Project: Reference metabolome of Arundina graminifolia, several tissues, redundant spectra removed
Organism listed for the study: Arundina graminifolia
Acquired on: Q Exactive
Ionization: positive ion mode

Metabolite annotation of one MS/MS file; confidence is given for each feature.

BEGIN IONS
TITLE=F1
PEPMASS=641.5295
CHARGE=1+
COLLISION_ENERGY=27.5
55.0551 22 C4H7+
67.0551 43 C5H7+
69.0707 27 C5H9+
79.0549 41 C6H7+
81.0706 100 C6H9+
91.0549 33 C7H7+
93.0705 76 C7H9+
95.0861 83 C7H11+
105.0703 63 C8H9+
107.0860 67 C8H11+
109.1017 64 C8H13+
119.0859 63 C9H11+
121.1015 55 C9H13+
123.1170 23 C9H15+
131.0859 25 C10H11+
133.1013 39 C10H13+
135.1170 42 C10H15+
145.1013 36 C11H13+
147.1170 31 C11H15+
149.0962 24 C10H13O+
149.1326 24 C11H17+
159.1170 38 C12H15+
161.1328 26 C12H17+
173.1330 22 C13H17+
175.1481 23 C13H19+
201.1638 19 C15H21+
623.5179 26
641.5299 42 C45H69O2+ precursor
END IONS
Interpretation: The ion is best explained as C45H69O2+.

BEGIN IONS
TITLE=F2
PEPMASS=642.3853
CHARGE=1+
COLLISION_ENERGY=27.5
55.0553 5 C4H7+
67.0552 13 C5H7+
69.0707 6 C5H9+
69.9035 5
79.0550 13 C6H7+
81.0706 16 C6H9+
91.0549 18 C7H7+
93.0705 15 C7H9+
95.0862 11 C7H11+
105.0705 15 C8H9+
107.0861 7 C8H11+
109.1016 4 C8H13+
117.0702 8 C9H9+
119.0860 11 C9H11+
121.1013 4
129.0701 5 C10H9+
131.0858 14 C10H11+
133.1014 7 C10H13+
143.0857 7 C11H11+
145.1014 9 C11H13+
155.0856 4 C12H11+
157.1011 4 C12H13+
159.1176 4 C12H15+
353.2482 5 C24H33O2+
371.2584 6 C24H35O3+
389.2695 7 C24H37O4+
445.2954 100 C27H41O5+
463.3055 30 C27H43O6+
END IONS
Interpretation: Likely formula C33H52O11 ([M+NH4]+, ion C33H56NO11+).

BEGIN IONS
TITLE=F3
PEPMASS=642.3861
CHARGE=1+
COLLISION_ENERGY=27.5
55.0550 7 C4H7+
67.0551 21 C5H7+
69.0707 8 C5H9+
70.0660 11
79.0550 21 C6H7+
81.0707 20 C6H9+
88.0764 13
91.0549 19 C7H7+
93.0705 16 C7H9+
95.0861 17 C7H11+
102.0920 11
105.0705 21 C8H9+
107.0861 9 C8H11+
117.0701 10 C9H9+
119.0856 11 C9H11+
129.0704 8 C10H9+
131.0854 22 C10H11+
133.1013 8 C10H13+
143.0858 9 C11H11+
145.1010 13 C11H13+
149.0236 27 C8H5O3+
193.0498 40 C10H9O4+
284.2947 28 C18H38NO+
353.2480 12 C24H33O2+
371.2597 9 C24H35O3+
385.0920 31
445.2951 100 C27H41O5+
463.3056 45 C27H43O6+
END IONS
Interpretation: Composition C33H56NO11+; not identified further.

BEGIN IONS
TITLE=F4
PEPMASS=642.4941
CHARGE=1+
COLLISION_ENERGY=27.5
55.0551 7 C4H7+
57.0708 13 C4H9+
67.0551 9 C5H7+
69.0708 8 C5H9+
71.0863 8 C5H11+
79.0549 9 C6H7+
81.0706 31 C6H9+
93.0705 7 C7H9+
95.0861 13 C7H11+
105.0702 6 C8H9+
107.0859 8 C8H11+
109.0652 11 C7H9O+
109.1018 8 C8H13+
111.0444 13 C6H7O2+
119.0860 7 C9H11+
121.1013 8 C9H13+
133.1013 6 C10H13+
135.1167 6 C10H15+
137.0598 100 C8H9O2+
147.1171 7 C11H15+
149.0968 6 C10H13O+
203.1797 7 C15H23+
231.1749 7 C16H23O+
277.1800 51 C17H25O3+
295.1906 5 C17H27O4+
313.2737 27 C19H37O3+
351.2158 13
589.4464 57 C36H61O6+ loss of 2 H2O + NH3
END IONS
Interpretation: Likely formula C36H64O8 ([M+NH4]+, ion C36H68NO8+).

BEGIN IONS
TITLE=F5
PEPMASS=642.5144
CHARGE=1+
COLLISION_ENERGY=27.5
55.0551 3
57.0708 32 C4H9+
67.0550 3
69.0707 7 C5H9+
71.0864 30 C5H11+
73.0656 8 C4H9O+
81.0706 6 C6H9+
83.0864 6 C6H11+
85.1019 20 C6H13+
87.0447 7 C4H7O2+
89.0604 100 C4H9O2+
93.0705 5 C7H9+
95.0863 5 C7H11+
97.1018 5 C7H13+
105.0704 4
107.0860 4 C8H11+
109.1018 3
111.1173 3
117.0914 7 C6H13O2+
119.0861 3
121.1016 3
133.0861 50 C6H13O3+
177.1124 21 C8H17O4+
221.1384 5 C10H21O5+
299.2950 5 C19H39O2+
415.2533 3
625.4903 4 C33H69O10+ loss of NH3
642.5237 3 C33H72NO10+ precursor
END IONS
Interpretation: Likely formula C33H68O10 ([M+NH4]+, ion C33H72NO10+). Class: Organooxygen compounds.
Structure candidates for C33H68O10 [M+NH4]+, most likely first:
  CCCCCCCCCCCCCCCOCCOCCOCCOCCOCCOCCOCCOCCOCCO, p=0.30
  none of these, p=0.70

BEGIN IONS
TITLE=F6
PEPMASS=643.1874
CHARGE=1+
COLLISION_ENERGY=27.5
53.0394 1
69.0344 3
70.0659 1
81.0343 4 C5H5O+
85.0291 4 C4H5O2+
87.0084 1
97.0291 3
99.0448 1
107.0497 10 C7H7O+
109.0289 7 C6H5O2+
127.0393 100 C6H7O3+
141.0188 1
145.0494 2
213.0398 1
231.0507 1
357.0811 1
519.1348 1
END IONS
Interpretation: Best ion formula, uncertain: C28H35O17+. Class: Organooxygen compounds.

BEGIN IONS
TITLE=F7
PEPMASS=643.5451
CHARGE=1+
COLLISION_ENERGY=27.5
55.0551 21 C4H7+
67.0551 32 C5H7+
69.0707 26 C5H9+
79.0549 28 C6H7+
81.0706 100 C6H9+
91.0548 25 C7H7+
93.0705 58 C7H9+
95.0861 73 C7H11+
105.0703 55 C8H9+
107.0860 59 C8H11+
109.1016 61 C8H13+
119.0859 47 C9H11+
121.1014 51 C9H13+
123.1173 25 C9H15+
131.0857 19 C10H11+
133.1014 34 C10H13+
135.1170 31 C10H15+
145.1013 28 C11H13+
147.1171 33 C11H15+
149.1327 27 C11H17+
159.1172 29 C12H15+
161.1326 26 C12H17+
163.1486 17 C12H19+
173.1328 19 C13H17+
175.1485 16 C13H19+
201.1642 16 C15H21+
625.5334 26
643.5463 34 C45H71O2+ precursor
END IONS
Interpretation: Formula only (level 4): ion C45H71O2+; adduct uncertain.

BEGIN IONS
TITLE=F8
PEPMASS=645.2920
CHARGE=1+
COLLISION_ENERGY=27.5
108.0813 25 C7H10N+
110.0969 24 C7H12N+
120.0812 23 C8H10N+
136.0758 43 C8H10NO+
138.0914 36 C8H12NO+
148.0758 26 C9H10NO+
152.0706 23 C8H10NO2+
166.0863 67 C9H12NO2+
172.0394 29 C10H6NO2+
204.0657 36 C11H10NO3+
251.1181 30 C16H15N2O+
263.1180 33 C17H15N2O+
267.1131 37 C16H15N2O2+
279.1127 53 C17H15N2O2+
285.1234 67 C16H17N2O3+
291.1136 26 C18H15N2O2+
297.1234 79 C17H17N2O3+
309.1238 30 C18H17N2O3+
321.1229 23
325.1191 33 C18H17N2O4+
337.1182 79 C19H17N2O4+
448.1871 53 C25H26N3O5+
449.1947 48 C25H27N3O5+•
450.2022 38 C25H28N3O5+
460.1861 37 C23H28N2O8+•
490.1975 87 C27H28N3O6+
522.2239 27 C28H32N3O7+
613.2658 100 C34H37N4O7+ loss of CH4O
END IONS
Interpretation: Likely formula C35H40N4O8 ([M+H]+, ion C35H41N4O8+). Class: Tetrapyrroles and derivatives.
Structure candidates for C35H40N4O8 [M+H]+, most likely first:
  C=CC1=C(C)C(Cc2[nH]c(C3c4[nH]c(Cc5[nH]c(C=O)c(C)c5CCO)c(C)c4C(=O)C3C(=O)OC)c(CCC(=O)O)c2C)NC1=O, p=0.43
  none of these, p=0.57

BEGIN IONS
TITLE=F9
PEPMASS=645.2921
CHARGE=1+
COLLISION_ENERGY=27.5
108.0812 23 C7H10N+
110.0969 35 C7H12N+
136.0758 51 C8H10NO+
138.0916 34 C8H12NO+
148.0757 24 C9H10NO+
166.0866 67 C9H12NO2+
172.0397 31 C10H6NO2+
204.0658 49 C11H10NO3+
251.1183 25 C16H15N2O+
263.1185 36 C17H15N2O+
267.1133 32 C16H15N2O2+
279.1130 59 C17H15N2O2+
285.1231 66
293.1281 25
297.1236 92 C17H17N2O3+
309.1241 40 C18H17N2O3+
319.1080 23 C19H15N2O3+
321.1235 24 C19H17N2O3+
325.1185 37 C18H17N2O4+
337.1185 99 C19H17N2O4+
448.1871 61 C25H26N3O5+
449.1949 47 C25H27N3O5+•
450.2028 39 C25H28N3O5+
460.1874 40 C26H26N3O5+
490.1976 94 C27H28N3O6+
492.2137 30 C27H30N3O6+
522.2242 25 C28H32N3O7+
613.2661 100 C34H37N4O7+ loss of CH4O
END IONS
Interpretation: Likely formula C35H40N4O8 ([M+H]+, ion C35H41N4O8+). Class: Tetrapyrroles and derivatives.
Structure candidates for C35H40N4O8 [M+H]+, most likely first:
  C=CC1=C(C)C(Cc2[nH]c(C3c4[nH]c(Cc5[nH]c(C=O)c(C)c5CCO)c(C)c4C(=O)C3C(=O)OC)c(CCC(=O)O)c2C)NC1=O, p=0.43
  none of these, p=0.57

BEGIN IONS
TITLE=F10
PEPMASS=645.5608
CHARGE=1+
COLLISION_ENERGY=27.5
55.0551 18 C4H7+
67.0551 39 C5H7+
69.0707 30 C5H9+
79.0550 32 C6H7+
81.0706 100 C6H9+
91.0548 26 C7H7+
93.0705 62 C7H9+
95.0861 82 C7H11+
105.0704 46 C8H9+
107.0860 67 C8H11+
109.1017 54 C8H13+
119.0858 39 C9H11+
121.1015 50 C9H13+
123.1172 24 C9H15+
131.0858 12 C10H11+
133.1015 31 C10H13+
135.1170 37 C10H15+
145.1013 19 C11H13+
147.1169 23 C11H15+
149.1327 26 C11H17+
159.1170 22 C12H15+
161.1326 21 C12H17+
163.1483 16 C12H19+
173.1325 16 C13H17+
175.1482 15 C13H19+
189.1638 13 C14H21+
203.1798 12 C15H23+
627.5532 14 C45H71O+ loss of H2O
END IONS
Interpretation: Level 4: C45H73O2+.

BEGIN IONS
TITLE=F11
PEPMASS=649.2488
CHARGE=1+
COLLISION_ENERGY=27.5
57.0342 3
71.0500 11 C4H7O+
85.0291 18 C4H5O2+
91.0548 3
105.0704 5 C8H9+
115.0545 4
122.0364 7
129.0551 3
133.0653 3
137.0598 100 C8H9O2+
159.0809 3
161.0599 13 C10H9O2+
175.0754 28 C11H11O2+
187.0753 8 C12H11O2+
191.0857 7 C15H11+
199.0754 10 C13H11O2+
202.0782 3
203.0859 4 C16H11+
219.0802 9 C16H11O+
231.0800 6
247.0753 4
251.1066 13 C17H15O2+
259.0751 3
263.1075 3
279.1016 9 C18H15O3+
291.1015 7 C19H15O3+
311.1277 26 C19H19O4+
323.1272 14
END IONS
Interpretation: Composition C32H41O14+; not identified further.

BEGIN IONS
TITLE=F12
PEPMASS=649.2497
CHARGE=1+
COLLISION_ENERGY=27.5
57.0344 3
71.0500 11 C4H7O+
85.0291 20 C4H5O2+
91.0548 4
94.0421 4
105.0704 5 C8H9+
115.0545 4 C9H7+
122.0366 7
129.0551 4
133.0649 4 C9H9O+
137.0599 100 C8H9O2+
161.0600 14 C10H9O2+
175.0756 29 C11H11O2+
187.0755 9 C12H11O2+
191.0857 7 C15H11+
199.0756 10 C13H11O2+
202.0783 3
203.0858 5 C16H11+
219.0806 9 C16H11O+
231.0806 6 C17H11O+
247.0756 5 C17H11O2+
248.0838 3
251.1071 13 C17H15O2+
259.0758 4
279.1018 10 C18H15O3+
291.1016 10 C19H15O3+
311.1281 27 C19H19O4+
323.1280 13 C20H19O4+
END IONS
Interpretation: Composition C32H41O14+; not identified further.

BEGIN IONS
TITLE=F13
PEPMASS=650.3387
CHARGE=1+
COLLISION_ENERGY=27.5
57.0344 12 C3H5O+
67.0551 17 C5H7+
69.0343 22 C4H5O+
71.0500 41 C4H7O+
79.0550 16 C6H7+
81.0342 22 C5H5O+
81.0706 36 C6H9+
83.0499 18 C5H7O+
85.0291 100 C4H5O2+
87.0083 19 C3H3O3+
91.0549 17 C7H7+
93.0704 25 C7H9+
95.0861 39 C7H11+
97.0290 20 C5H5O2+
105.0187 25 C3H5O4+
105.0704 43 C8H9+
107.0860 41 C8H11+
109.0288 24 C6H5O2+
109.1016 34 C8H13+
111.0445 20 C6H7O2+
119.0858 30 C9H11+
121.1017 14 C9H13+
127.0391 45 C6H7O3+
129.0549 17 C6H9O3+
133.1015 20 C10H13+
147.1170 39 C11H15+
161.1326 13 C12H17+
203.1798 48 C15H23+
END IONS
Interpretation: Likely formula C30H48O14 ([M+NH4]+, ion C30H52NO14+). Class: Prenol lipids.

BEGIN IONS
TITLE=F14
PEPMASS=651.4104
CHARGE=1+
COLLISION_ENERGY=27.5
55.0551 39 C4H7+
67.0551 100 C5H7+
69.0343 32 C4H5O+
69.0706 19 C5H9+
79.0550 36 C6H7+
81.0342 73 C5H5O+
81.0706 66 C6H9+
83.0498 42 C5H7O+
83.0862 19 C6H11+
91.0549 30 C7H7+
93.0706 44 C7H9+
95.0861 55 C7H11+
97.0290 24 C5H5O2+
97.1018 20 C7H13+
105.0705 26 C8H9+
107.0861 34 C8H11+
109.1017 64 C8H13+
119.0859 26 C9H11+
121.1016 18 C9H13+
125.0965 20 C8H13O+
129.0553 19 C6H9O3+
131.0857 21 C10H11+
145.1012 19 C11H13+
189.1120 19 C9H17O4+
227.1272 19
229.1438 20 C12H21O4+
633.4000 22 C36H57O9+ loss of H2O
651.4060 19 C36H59O10+ precursor
END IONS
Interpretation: Composition C36H59O10+; not identified further.

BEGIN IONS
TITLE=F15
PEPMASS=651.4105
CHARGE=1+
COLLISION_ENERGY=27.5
55.0552 27 C4H7+
67.0551 100 C5H7+
69.0342 26 C4H5O+
69.0708 18 C5H9+
79.0549 33 C6H7+
81.0342 54 C5H5O+
81.0706 60 C6H9+
83.0498 21 C5H7O+
83.0862 15 C6H11+
91.0548 24 C7H7+
93.0705 38 C7H9+
95.0861 43 C7H11+
97.0289 19 C5H5O2+
97.1017 15 C7H13+
105.0705 24 C8H9+
107.0860 24 C8H11+
109.1017 54 C8H13+
119.0860 22 C9H11+
121.1015 15 C9H13+
125.0966 15 C8H13O+
131.0856 17 C10H11+
173.1172 19 C9H17O3+
189.1120 14 C9H17O4+
227.1270 17
229.1435 33 C12H21O4+
337.2740 13 C21H37O3+
633.3988 16
651.4097 16 C36H59O10+ precursor
END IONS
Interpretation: Composition C36H59O10+; not identified further.

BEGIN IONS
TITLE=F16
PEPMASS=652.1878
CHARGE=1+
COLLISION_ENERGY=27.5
69.0343 3
81.0342 2
84.0451 2
85.0291 3
96.0449 20 C5H6NO+
97.0289 3
98.0606 4 C5H8NO+
109.0288 2
126.0552 11 C6H8NO2+
127.0392 1
138.0551 100 C7H8NO2+
139.0583 1
144.0656 5 C6H10NO3+
168.0657 33 C8H10NO3+
186.0763 6 C8H12NO4+
204.0868 9 C8H14NO5+
287.0551 6 C15H11O6+
366.1397 6 C14H24NO10+
END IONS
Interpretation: Best ion formula, uncertain: C29H34NO16+.

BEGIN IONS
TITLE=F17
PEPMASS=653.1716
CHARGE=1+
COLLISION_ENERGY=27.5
53.0394 4
57.0343 3
61.0292 6 C2H5O2+
69.0343 41 C4H5O+
70.0659 3
71.0499 3
81.0343 17 C5H5O+
83.0499 1
85.0291 85 C4H5O2+
97.0290 43 C5H5O2+
99.0448 13 C5H7O2+
107.0494 1
109.0288 100 C6H5O2+
111.0453 1
115.0392 2
121.0288 3
127.0392 66 C6H7O3+
139.0390 7 C7H7O3+
145.0496 25 C6H9O4+
153.0183 5 C7H5O4+
169.0498 22 C8H9O4+
187.0602 22 C8H11O5+
205.0708 73 C8H13O6+
287.0552 89 C15H11O6+
311.0550 2
329.0670 3
371.0770 2
381.0925 2
END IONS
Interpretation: Composition C29H33O17+; not identified further. Class: Flavonoids.

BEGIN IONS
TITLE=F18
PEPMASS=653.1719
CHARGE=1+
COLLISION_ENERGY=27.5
53.0395 1 C4H5+
57.0344 1 C3H5O+
61.0293 2 C2H5O2+
69.0343 7 C4H5O+
71.0500 1
81.0342 5 C5H5O+
85.0291 13 C4H5O2+
97.0290 15 C5H5O2+
99.0446 3 C5H7O2+
109.0288 4 C6H5O2+
121.0288 3 C7H5O2+
127.0392 6 C6H7O3+
137.0234 1
145.0497 12 C6H9O4+
147.0444 1
153.0184 4 C7H5O4+
165.0186 2 C8H5O4+
205.0712 3 C8H13O6+
213.0546 2 C13H9O3+
287.0551 100 C15H11O6+
288.0586 2
END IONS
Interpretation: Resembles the [M+H]+ spectrum of kaempferol-3-O-hexoxyl-hexoside (O=c1c(OC2OC(COC3OC(CO)C(O)C(O)C3O)C(O)C(O)C2O)c(-c2ccc(O)cc2)oc2cc(O)cc(O)c12, m/z 611.1607); the precursor differs by +C2H2O. (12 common, 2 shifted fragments) Ion C29H33O17+, neutral C29H32O17.

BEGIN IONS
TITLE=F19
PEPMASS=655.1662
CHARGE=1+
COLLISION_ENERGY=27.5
65.0394 2
69.0343 3
81.0342 3
85.0292 2
91.0549 23 C7H7+
109.0289 2
119.0495 32 C8H7O+
121.0289 1
127.0391 1
132.0210 1
147.0442 29 C9H7O2+
149.0239 1
153.0184 1
157.0399 4
164.0473 1
175.0392 50 C10H7O3+
179.0705 3
207.0654 100 C11H11O4+
208.0697 1
287.0551 28 C15H11O6+
351.1076 7 C17H19O8+
369.1187 3
END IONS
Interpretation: Likely formula C32H30O15 ([M+H]+, ion C32H31O15+). Class: Flavonoids.
Structure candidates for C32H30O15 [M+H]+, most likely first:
  COc1cc(C=CC(=O)OCC2OC(Oc3cc(O)c4c(=O)cc(-c5ccc(O)c(O)c5)oc4c3)C(O)C(O)C2O)cc(OC)c1O (in silico), p=0.14
  COc1cc(C=CC(=O)OC2C(CO)OC(Oc3cc4c(O)cc(=O)cc-4oc3-c3ccc(O)c(O)c3)C(O)C2O)cc(OC)c1O, p=0.05
  COc1cc(C=CC(=O)OCC2OC(Oc3cc4c(=O)cc(O)cc-4oc3-c3ccc(O)c(O)c3)C(O)C(O)C2O)cc(OC)c1O (in silico), p=0.05
  COc1cc(C=CC(=O)OCC2OC(Oc3cc4oc(-c5ccc(O)cc5)cc(=O)c4c(O)c3O)C(O)C(O)C2O)cc(OC)c1O (in silico), p=0.03
  none of these, p=0.73

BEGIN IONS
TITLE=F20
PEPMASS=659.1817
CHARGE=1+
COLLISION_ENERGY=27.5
53.0395 2
55.0187 1
68.9980 2
69.0343 5 C4H5O+
70.0658 1
81.0342 7 C5H5O+
85.0291 6 C4H5O2+
87.0085 2
97.0290 5 C5H5O2+
99.0448 2
109.0288 11 C6H5O2+
127.0392 100 C6H7O3+
129.0181 1
141.0183 3
145.0496 2
159.0290 1
207.0649 1
231.0464 1
357.0811 1
END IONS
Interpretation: Composition C28H35O18+; not identified further.
